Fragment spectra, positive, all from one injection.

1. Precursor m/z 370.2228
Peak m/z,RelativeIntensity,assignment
303.1593,999,C18H23O4+ (loss of CH9NO2)
271.1331,678,C17H19O3+ (loss of C2H13NO3)
261.1487,251,C16H21O3+
243.1382,891,C16H19O2+
229.1225,528,
225.1277,282,C16H17O+
211.1119,254,
205.1225,215,C13H17O2+
201.1274,232,C14H17O+
115.0390,598,C5H7O3+
Annotation?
Ion C19H32NO6+, likely [M+NH4]+ of C19H28O6; structure open. Elutes at 561 s.

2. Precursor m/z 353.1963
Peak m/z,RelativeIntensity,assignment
303.1595,585,C18H23O4+ (loss of CH6O2)
271.1332,653,C17H19O3+ (loss of C2H10O3)
261.1488,295,C16H21O3+ (loss of C3H8O3)
243.1383,999,C16H19O2+
229.1226,619,
225.1277,336,C16H17O+
211.1120,294,
201.1276,356,C14H17O+
145.1013,230,
115.0391,779,C5H7O3+
Annotation?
Ion formula C19H29O6+; adduct and structure open. Elutes at 561 s.

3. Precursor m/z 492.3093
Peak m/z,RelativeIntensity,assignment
474.3029,85,
184.0736,999,C5H15NO4P+
151.1121,77,C10H15O+
133.1013,107,
124.9999,71,C2H6O4P+
109.0650,62,C7H9O+
107.0858,78,C8H11+
104.1071,848,C5H14NO+
95.0857,62,C7H11+
86.0966,203,C5H12N+
Identity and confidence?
Lipid: LPC 16:2 (C24H46NO7P, [M+H]+). Elutes at 562 s.

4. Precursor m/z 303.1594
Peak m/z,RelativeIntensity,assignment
303.1592,999,C18H23O4+ (precursor)
285.1489,377,C18H21O3+ (loss of H2O)
271.1332,459,C17H19O3+ (loss of CH4O)
243.1383,815,C16H19O2+ (loss of C2H4O2)
229.1226,560,C15H17O2+ (loss of C3H6O2)
225.1278,458,C16H17O+ (loss of C2H6O3)
211.1122,382,C15H15O+ (loss of C3H8O3)
125.0963,334,C8H13O+
123.1170,818,C9H15+
83.0494,338,C5H7O+
What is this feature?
Ion formula C18H23O4+; adduct and structure open. Elutes at 562 s.

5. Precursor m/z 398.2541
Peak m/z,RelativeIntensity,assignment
363.2167,572,C21H31O5+ (loss of H2O + NH3)
349.1642,748,
303.1594,999,C18H23O4+ (loss of C3H13NO2)
271.1328,721,
243.1386,586,
147.1170,928,C11H15+
145.1016,706,
119.0856,644,C9H11+
107.0857,599,C8H11+
105.0700,636,C8H9+
Best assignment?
Ion C21H36NO6+, likely [M+NH4]+ of C21H32O6; structure open. Elutes at 562 s.

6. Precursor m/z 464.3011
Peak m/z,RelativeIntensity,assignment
428.2813,840,
159.1169,695,C12H15+
151.1120,949,C10H15O+
147.1169,631,C11H15+
145.1013,689,
135.1169,803,C10H15+
133.1013,646,
121.1015,836,C9H13+
109.1013,999,C8H13+
107.0857,852,C8H11+
Identity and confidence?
Ion formula C26H42NO6+; adduct and structure open. Elutes at 563 s.

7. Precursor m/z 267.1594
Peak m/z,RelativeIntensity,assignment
267.1588,649,C15H23O4+ (precursor)
235.1332,999,C14H19O3+ (loss of CH4O)
217.1228,297,C14H17O2+ (loss of CH6O2)
211.0965,288,C11H15O4+ (loss of C4H8)
207.1382,491,C13H19O2+ (loss of C2H4O2)
207.1018,227,C12H15O3+ (loss of C3H8O)
189.1277,341,C13H17O+ (loss of C2H6O3)
179.0706,270,C10H11O3+ (loss of C5H12O)
175.0759,275,
165.0913,562,C10H13O2+
Annotation?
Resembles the [M+H]+ spectrum of Methyl jasmonate (CCC=CCC1C(=O)CCC1CC(=O)OC, m/z 225.1485); the precursor differs by +C2H2O. Formula C15H22O4, [M+H]+. The formula is firmer than the structure. Elutes at 564 s.

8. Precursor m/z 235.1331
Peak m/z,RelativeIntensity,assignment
235.1332,999,C14H19O3+ (precursor)
217.1227,131,C14H17O2+ (loss of H2O)
207.1382,34,C13H19O2+ (loss of CO)
189.1276,58,C13H17O+ (loss of CH2O2)
179.0705,614,C10H11O3+ (loss of C4H8)
175.1120,64,C12H15O+ (loss of C2H4O2)
175.0757,82,C11H11O2+ (loss of C3H8O)
161.0600,106,C10H9O2+ (loss of C4H10O)
151.0756,64,C9H11O2+ (loss of C5H8O)
147.0807,40,C10H11O+ (loss of C4H8O2)
Identity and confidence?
Ion formula C14H19O3+; adduct and structure open. Elutes at 564 s.

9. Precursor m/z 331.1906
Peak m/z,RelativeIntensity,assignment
331.1905,999,C20H27O4+ (precursor)
313.1803,391,C20H25O3+ (loss of H2O)
271.1696,375,C18H23O2+ (loss of C2H4O2)
197.1328,581,C15H17+
175.1119,859,C12H15O+
163.0755,472,C10H11O2+
151.1118,319,C10H15O+
133.1013,350,
119.0857,291,C9H11+
107.0856,671,C8H11+
What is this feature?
Ion formula C20H27O4+; adduct and structure open. Elutes at 566 s.

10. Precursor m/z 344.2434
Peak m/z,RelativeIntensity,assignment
327.2171,199,C18H31O5+ (loss of NH3)
237.1488,885,
193.1226,657,
175.1120,91,C12H15O+
151.1120,999,C10H15O+
149.0964,83,C10H13O+
133.1013,168,
117.0911,199,C6H13O2+
93.0700,125,C7H9+
87.0442,154,C4H7O2+
Which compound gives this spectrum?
Ion C18H34NO5+, likely [M+NH4]+ of C18H30O5; structure open. Elutes at 567 s.
Candidates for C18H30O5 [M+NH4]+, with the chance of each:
- CCC=CCC1C(=O)CCC1CC(=O)OCCOCCOCC (in silico) (16%)
- other (84%)

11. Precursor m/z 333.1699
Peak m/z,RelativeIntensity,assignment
333.1687,213,C19H25O5+ (precursor)
315.1961,202,
315.1596,118,C19H23O4+ (loss of H2O)
301.1442,143,C18H21O4+ (loss of CH4O)
297.1855,134,
273.1491,137,C17H21O3+ (loss of C2H4O2)
255.1384,122,C17H19O2+ (loss of C2H6O3)
241.1225,99,C16H17O2+ (loss of C3H8O3)
213.1276,102,C15H17O+
123.0442,999,C7H7O2+
Best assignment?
Ion formula C19H25O5+; adduct and structure open. Elutes at 567 s.

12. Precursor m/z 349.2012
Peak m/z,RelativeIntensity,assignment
349.1999,999,C20H29O5+ (precursor)
331.1905,378,C20H27O4+ (loss of H2O)
317.1749,179,C19H25O4+ (loss of CH4O)
303.1957,274,C19H27O3+ (loss of CH2O2)
271.1696,215,C18H23O2+ (loss of C2H6O3)
175.1122,246,C12H15O+
151.1121,308,C10H15O+
149.0964,256,C10H13O+
133.1013,201,
107.0857,275,C8H11+
Identity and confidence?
Ion formula C20H29O5+; adduct and structure open. Elutes at 567 s.

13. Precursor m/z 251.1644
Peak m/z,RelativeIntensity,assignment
251.1642,38,C15H23O3+ (precursor)
219.1382,999,C14H19O2+ (loss of CH4O)
191.1431,90,C13H19O+ (loss of C2H4O2)
173.1326,502,C13H17+ (loss of C2H6O3)
145.1013,105,
131.0856,83,C10H11+
119.0856,26,
Best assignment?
Ion formula C15H23O3+; adduct and structure open. May be an in-source fragment. Elutes at 568 s.

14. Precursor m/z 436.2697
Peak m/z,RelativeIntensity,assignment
209.1175,999,C12H17O3+
191.1069,319,C12H15O2+
163.1120,122,C11H15O+
149.0964,262,C10H13O+
145.1014,163,
131.0857,633,C10H11+
121.1014,63,C9H13+
121.0650,115,C8H9O+
107.0857,77,C8H11+
93.0700,54,C7H9+
What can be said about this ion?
Ion C24H38NO6+, likely [M+NH4]+ of C24H34O6; structure open. Elutes at 569 s.

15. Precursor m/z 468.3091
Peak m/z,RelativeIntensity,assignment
468.3092,217,C22H47NO7P+ (precursor)
450.2989,103,C22H45NO6P+ (loss of H2O)
273.1255,76,
237.1487,51,C14H21O3+
222.1211,45,
221.1170,42,C13H17O3+
184.0736,999,C5H15NO4P+
125.0000,71,C2H6O4P+
104.1071,853,C5H14NO+
86.0966,160,C5H12N+
Annotation?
Lipid: LPC 14:0 (C22H46NO7P, [M+H]+). Elutes at 570 s.

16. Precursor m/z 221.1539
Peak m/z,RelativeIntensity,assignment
221.1539,999,C14H21O2+ (precursor)
189.0913,32,
179.1431,35,C12H19O+ (loss of C2H2O)
161.1327,314,C12H17+ (loss of C2H4O2)
161.0964,58,C11H13O+ (loss of C3H8O)
151.0756,60,C9H11O2+ (loss of C5H10)
147.0806,78,C10H11O+ (loss of C4H10O)
133.1013,117,
119.0857,67,C9H11+
105.0700,36,C8H9+
What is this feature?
Ion formula C14H21O2+; adduct and structure open. Elutes at 571 s.

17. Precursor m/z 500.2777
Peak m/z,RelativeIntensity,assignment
359.2585,999,C23H35O3+
225.1480,380,C13H21O3+
151.1120,393,C10H15O+
145.1014,351,
133.1013,468,
131.0858,428,C10H11+
119.0857,385,C9H11+
107.0856,354,C8H11+
93.0701,368,C7H9+
91.0544,401,C7H7+
Annotation?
Lipid: LPE 20:5 (C25H42NO7P, [M+H]+). Elutes at 574 s.

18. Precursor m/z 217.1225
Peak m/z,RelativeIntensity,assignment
217.1226,999,C14H17O2+ (precursor)
188.0834,45,C12H12O2+•
187.0754,53,C12H11O2+ (loss of C2H6)
175.0756,45,C11H11O2+ (loss of C3H6)
174.0677,96,C11H10O2+•
173.0600,53,C11H9O2+ (loss of C3H8)
133.1013,145,
123.0441,104,C7H7O2+ (loss of C7H10)
105.0700,65,C8H9+
97.0285,334,C5H5O2+
What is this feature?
Ion formula C14H17O2+; adduct and structure open. Elutes at 575 s.

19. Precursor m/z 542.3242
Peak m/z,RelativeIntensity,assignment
542.3245,138,C28H49NO7P+ (precursor)
524.3138,60,C28H47NO6P+ (loss of H2O)
184.0735,999,C5H15NO4P+
124.9999,89,C2H6O4P+
104.1071,883,C5H14NO+
86.0966,219,C5H12N+
Best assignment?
Level 3: LPC 20:5 | C28H48NO7P | [M+H]+. Elutes at 576 s.

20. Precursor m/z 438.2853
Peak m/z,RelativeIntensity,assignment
211.1332,999,C12H19O3+
193.1226,450,C12H17O2+
175.1120,126,C12H15O+
155.0705,172,C8H11O3+
151.1120,544,C10H15O+
147.1170,164,C11H15+
133.1014,615,
131.0857,56,C10H11+
105.0701,48,C8H9+
93.0700,49,C7H9+
Which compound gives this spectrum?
Ion formula C24H40NO6+; adduct and structure open. Elutes at 579 s.

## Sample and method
Source given for the study: Ocean Environmental Samples
Instrument: Q Exactive
Method: Q Exactive
Setting: ocean, CCE P2107 cruise
Dataset: 220420 CCEP2107JA EnvMetabOrbi
Accession: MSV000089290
